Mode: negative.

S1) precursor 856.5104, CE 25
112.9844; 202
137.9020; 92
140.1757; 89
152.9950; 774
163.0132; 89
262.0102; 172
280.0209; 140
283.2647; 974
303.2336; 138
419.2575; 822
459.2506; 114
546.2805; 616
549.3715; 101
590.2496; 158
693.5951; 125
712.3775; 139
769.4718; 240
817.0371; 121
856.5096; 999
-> Lipid PS 40:6 (C46H78NO10P, [M+Na-2H]-); chains and positions are not fixed. This ion alone may not settle the call. Confidence 0.93. Observed at 491 s.
Peak assignments: 163.0132 C3H9NaO4P-; 262.0102 C6H10NNaO7P-; 280.0209 C6H12NNaO8P-; 283.2647 C18H35O2-; 303.2336 C20H31O2-; 546.2805 C24H46NNaO9P-; 549.3715 C32H54O5P-; 590.2496 C28H42NNaO9P-; 856.5096 C46H76NNaO10P- precursor

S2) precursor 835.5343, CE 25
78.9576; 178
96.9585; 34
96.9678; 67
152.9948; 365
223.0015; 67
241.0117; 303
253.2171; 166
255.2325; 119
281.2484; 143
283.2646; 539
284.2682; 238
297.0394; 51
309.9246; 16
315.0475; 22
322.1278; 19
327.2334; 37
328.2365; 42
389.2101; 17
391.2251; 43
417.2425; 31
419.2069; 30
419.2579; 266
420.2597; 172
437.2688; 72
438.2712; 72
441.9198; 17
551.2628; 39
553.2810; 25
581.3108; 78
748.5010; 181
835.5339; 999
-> PI 34:1, C43H81O13P, [M-H]-; phosphatidylinositol by its class-specific fragments. Observed at 493 s.
Peak assignments: 152.9948 C3H6O5P-; 223.0015 C6H8O7P-; 241.0117 C6H10O8P-; 253.2171 C16H29O2-; 255.2325 C16H31O2-; 281.2484 C18H33O2-; 283.2646 C18H35O2-; 297.0394 C16H9O6-; 327.2334 C22H31O2-; 391.2251 C19H36O6P-; 417.2425 C28H33O3-; 419.2069 C23H31O7-; 437.2688 C28H37O4-; 551.2628 C25H44O11P-; 581.3108 C27H50O11P-; 835.5339 C43H80O13P- precursor

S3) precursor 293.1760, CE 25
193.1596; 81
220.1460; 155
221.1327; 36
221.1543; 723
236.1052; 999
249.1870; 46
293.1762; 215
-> The ion is C17H25O4-. Confidence 1.00. Observed at 494 s.
Peak assignments: 193.1596 C13H21O-; 220.1460 C14H20O2-•; 221.1543 C14H21O2-; 236.1052 C13H16O4-•; 293.1762 C17H25O4- precursor

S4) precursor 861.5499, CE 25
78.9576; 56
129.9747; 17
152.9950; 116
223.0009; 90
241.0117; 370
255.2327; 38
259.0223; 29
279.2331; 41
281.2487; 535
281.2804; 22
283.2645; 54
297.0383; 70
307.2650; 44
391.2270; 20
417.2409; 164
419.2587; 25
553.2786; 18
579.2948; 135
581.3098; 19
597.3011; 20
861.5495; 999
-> [M-H]- of PI 18:1_18:1, C45H83O13P (rule-based lipid annotation). Observed at 498 s.
Peak assignments: 152.9950 C3H6O5P-; 223.0009 C6H8O7P-; 241.0117 C6H10O8P-; 255.2327 C16H31O2-; 259.0223 C6H12O9P-; 279.2331 C18H31O2-; 281.2487 C18H33O2-; 283.2645 C18H35O2-; 297.0383 C9H14O9P-; 307.2650 C20H35O2-; 417.2409 C21H38O6P-; 419.2587 C28H35O3-; 579.2948 C27H48O11P-; 861.5495 C45H82O13P- precursor

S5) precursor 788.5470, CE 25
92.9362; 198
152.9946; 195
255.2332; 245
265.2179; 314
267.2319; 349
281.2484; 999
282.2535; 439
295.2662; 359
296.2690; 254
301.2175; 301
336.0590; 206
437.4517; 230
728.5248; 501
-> Fragments are those of a phosphatidylcholine. Mass fits PC 16:0_17:2, C41H78NO8P, as [M+HCOO]-. Observed at 499 s.
Peak assignments: 255.2332 C16H31O2-; 265.2179 C17H29O2-; 267.2319 C17H31O2-; 281.2484 C18H33O2-; 301.2175 C20H29O2-; 728.5248 C40H75NO8P-

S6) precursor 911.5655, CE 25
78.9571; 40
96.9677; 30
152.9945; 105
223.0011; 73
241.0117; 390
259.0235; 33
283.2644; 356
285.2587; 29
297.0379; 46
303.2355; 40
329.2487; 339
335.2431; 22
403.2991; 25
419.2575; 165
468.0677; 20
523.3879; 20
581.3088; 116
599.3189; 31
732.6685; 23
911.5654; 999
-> Level 3: PI 18:0_22:5 | C49H85O13P | [M-H]-. Observed at 500 s.
Peak assignments: 223.0011 C6H8O7P-; 241.0117 C6H10O8P-; 283.2644 C18H35O2-; 285.2587 C21H33-; 297.0379 C9H14O9P-; 329.2487 C22H33O2-; 335.2431 C17H35O6-; 403.2991 C22H44O4P-; 419.2575 C21H40O6P-; 581.3088 C27H50O11P-; 599.3189 C27H52O12P-; 911.5654 C49H84O13P- precursor

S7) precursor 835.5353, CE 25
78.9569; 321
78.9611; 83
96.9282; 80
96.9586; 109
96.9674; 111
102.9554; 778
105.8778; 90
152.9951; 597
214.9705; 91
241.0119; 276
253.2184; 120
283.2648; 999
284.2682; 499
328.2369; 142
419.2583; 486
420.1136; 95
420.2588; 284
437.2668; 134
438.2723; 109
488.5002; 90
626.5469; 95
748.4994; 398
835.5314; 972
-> Fragments are those of a phosphatidylinositol. Mass fits PI 16:1_18:0, C43H81O13P, as [M-H]-. Observed at 500 s.
Peak assignments: 152.9951 C3H6O5P-; 241.0119 C6H10O8P-; 283.2648 C18H35O2-; 419.2583 C28H35O3-; 437.2668 C21H42O7P-; 835.5314 C43H80O13P- precursor

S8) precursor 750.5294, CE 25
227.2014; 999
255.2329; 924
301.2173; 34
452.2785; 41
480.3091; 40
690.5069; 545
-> PC 14:0_16:0, C38H76NO8P, [M+HCOO]-; phosphatidylcholine by its class-specific fragments. Observed at 502 s.
Peak assignments: 227.2014 C14H27O2-; 255.2329 C16H31O2-; 452.2785 C21H43NO7P-; 690.5069 C37H73NO8P-

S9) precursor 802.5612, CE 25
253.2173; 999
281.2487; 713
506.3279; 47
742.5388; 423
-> phosphatidylcholine; PC 16:1_18:1; C42H80NO8P; [M+HCOO]-. Observed at 502 s.
Peak assignments: 253.2173 C16H29O2-; 281.2487 C18H33O2-; 742.5388 C41H77NO8P-

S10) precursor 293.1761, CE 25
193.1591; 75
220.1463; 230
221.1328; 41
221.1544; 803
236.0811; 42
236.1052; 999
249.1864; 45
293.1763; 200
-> The ion is C17H25O4-. Confidence 1.00. Observed at 502 s.
Peak assignments: 193.1591 C13H21O-; 220.1463 C14H20O2-•; 221.1328 C17H17-; 221.1544 C14H21O2-; 236.1052 C13H16O4-•; 249.1864 C16H25O2-; 293.1763 C17H25O4- precursor

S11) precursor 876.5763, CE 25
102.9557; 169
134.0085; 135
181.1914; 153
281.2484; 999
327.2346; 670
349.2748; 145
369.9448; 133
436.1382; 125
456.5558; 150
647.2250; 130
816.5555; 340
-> Fragments are those of a phosphatidylcholine. Mass fits PC 18:1_22:6, C48H82NO8P, as [M+HCOO]-. Observed at 503 s.
Peak assignments: 134.0085 C3H4NO5-; 281.2484 C18H33O2-; 349.2748 C22H37O3-; 436.1382 C17H27NO10P-; 816.5555 C47H79NO8P-

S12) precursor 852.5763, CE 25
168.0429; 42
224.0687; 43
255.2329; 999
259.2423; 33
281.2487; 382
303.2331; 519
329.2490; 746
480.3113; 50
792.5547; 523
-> PC 38:5, C46H82NO8P, [M+HCOO]-; phosphatidylcholine by its class-specific fragments. Observed at 505 s.
Peak assignments: 168.0429 C4H11NO4P-; 224.0687 C7H15NO5P-; 255.2329 C16H31O2-; 281.2487 C18H33O2-; 303.2331 C20H31O2-; 329.2490 C22H33O2-; 792.5547 C45H79NO8P-

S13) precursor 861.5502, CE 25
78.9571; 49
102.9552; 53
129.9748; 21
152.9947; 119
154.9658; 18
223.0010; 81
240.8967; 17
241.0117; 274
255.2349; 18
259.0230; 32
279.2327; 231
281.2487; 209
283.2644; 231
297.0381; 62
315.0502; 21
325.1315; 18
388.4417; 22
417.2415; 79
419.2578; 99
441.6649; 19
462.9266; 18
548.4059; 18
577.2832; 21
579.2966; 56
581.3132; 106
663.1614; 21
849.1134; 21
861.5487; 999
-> Level 3: PI 36:2 | C45H83O13P | [M-H]-. Sum composition; the individual chains are not resolved. Observed at 506 s.
Peak assignments: 223.0010 C6H8O7P-; 241.0117 C6H10O8P-; 259.0230 C6H12O9P-; 279.2327 C18H31O2-; 281.2487 C18H33O2-; 283.2644 C18H35O2-; 297.0381 C9H14O9P-; 315.0502 C16H11O7-; 417.2415 C21H38O6P-; 861.5487 C45H82O13P- precursor

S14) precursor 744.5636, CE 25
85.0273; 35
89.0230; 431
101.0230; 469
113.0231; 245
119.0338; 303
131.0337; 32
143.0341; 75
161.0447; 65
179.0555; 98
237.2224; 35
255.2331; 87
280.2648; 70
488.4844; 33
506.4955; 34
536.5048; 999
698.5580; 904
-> The ion is C41H78NO10-. Confidence 1.00. Observed at 507 s.
Peak assignments: 143.0341 C6H7O4-; 161.0447 C6H9O5-; 179.0555 C6H11O6-; 255.2331 C16H31O2-; 280.2648 C18H34NO-; 536.5048 C34H66NO3-; 698.5580 C40H76NO8-

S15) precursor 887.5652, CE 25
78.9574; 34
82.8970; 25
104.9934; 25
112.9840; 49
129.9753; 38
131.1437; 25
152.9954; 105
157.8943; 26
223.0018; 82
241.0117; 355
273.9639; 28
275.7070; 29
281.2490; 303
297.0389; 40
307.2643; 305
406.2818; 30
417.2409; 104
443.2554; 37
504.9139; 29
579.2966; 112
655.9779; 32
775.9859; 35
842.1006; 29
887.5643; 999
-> Head-group and chain ions give phosphatidylinositol: PI 18:1_20:2, C47H85O13P, [M-H]-. Observed at 507 s.
Peak assignments: 131.1437 C8H19O-; 152.9954 C3H6O5P-; 223.0018 C6H8O7P-; 241.0117 C6H10O8P-; 281.2490 C18H33O2-; 297.0389 C9H14O9P-; 307.2643 C20H35O2-; 417.2409 C21H38O6P-; 443.2554 C23H40O6P-; 887.5643 C47H84O13P- precursor

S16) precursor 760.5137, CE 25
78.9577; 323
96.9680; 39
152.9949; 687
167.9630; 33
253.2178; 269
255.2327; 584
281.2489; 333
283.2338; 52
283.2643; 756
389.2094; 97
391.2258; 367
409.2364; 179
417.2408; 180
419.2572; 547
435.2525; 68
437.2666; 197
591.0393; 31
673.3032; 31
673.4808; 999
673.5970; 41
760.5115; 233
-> [M-H]- of PS 34:1, C40H76NO10P (rule-based lipid annotation). Observed at 508 s.
Peak assignments: 152.9949 C3H6O5P-; 253.2178 C16H29O2-; 255.2327 C16H31O2-; 281.2489 C18H33O2-; 283.2643 C18H35O2-; 389.2094 C19H34O6P-; 391.2258 C19H36O6P-; 409.2364 C19H38O7P-; 417.2408 C21H38O6P-; 419.2572 C21H40O6P-; 435.2525 C21H40O7P-; 437.2666 C21H42O7P-; 673.4808 C37H70O8P-; 760.5115 C40H75NO10P- precursor

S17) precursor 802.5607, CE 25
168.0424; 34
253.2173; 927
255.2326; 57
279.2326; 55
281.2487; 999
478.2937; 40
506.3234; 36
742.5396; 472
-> Lipid: PC 16:1_18:1 (C42H80NO8P, [M+HCOO]-). Observed at 510 s.
Peak assignments: 253.2173 C16H29O2-; 255.2326 C16H31O2-; 279.2326 C18H31O2-; 281.2487 C18H33O2-; 742.5396 C41H77NO8P-

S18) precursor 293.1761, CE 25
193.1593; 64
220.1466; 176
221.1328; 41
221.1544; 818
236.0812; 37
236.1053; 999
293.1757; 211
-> The ion is C17H25O4-. Confidence 1.00. Observed at 511 s.
Peak assignments: 193.1593 C13H21O-; 220.1466 C14H20O2-•; 221.1328 C17H17-; 221.1544 C14H21O2-; 236.1053 C13H16O4-•; 293.1757 C17H25O4- precursor

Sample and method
Species: Homo sapiens
Mass spectrometer: Thermo Q Exactive Orbitrap
Study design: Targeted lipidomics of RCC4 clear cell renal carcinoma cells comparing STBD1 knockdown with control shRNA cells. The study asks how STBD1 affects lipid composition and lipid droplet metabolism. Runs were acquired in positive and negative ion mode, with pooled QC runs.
Medium: DMEM with 10% fetal bovine serum
Extract: methanol-chloroform lipid extraction
Genotype: STBD1 knockdown (shSTBD1)
Strain: RCC4
Material: renal cancer cells
Method: negative ion mode
Dataset: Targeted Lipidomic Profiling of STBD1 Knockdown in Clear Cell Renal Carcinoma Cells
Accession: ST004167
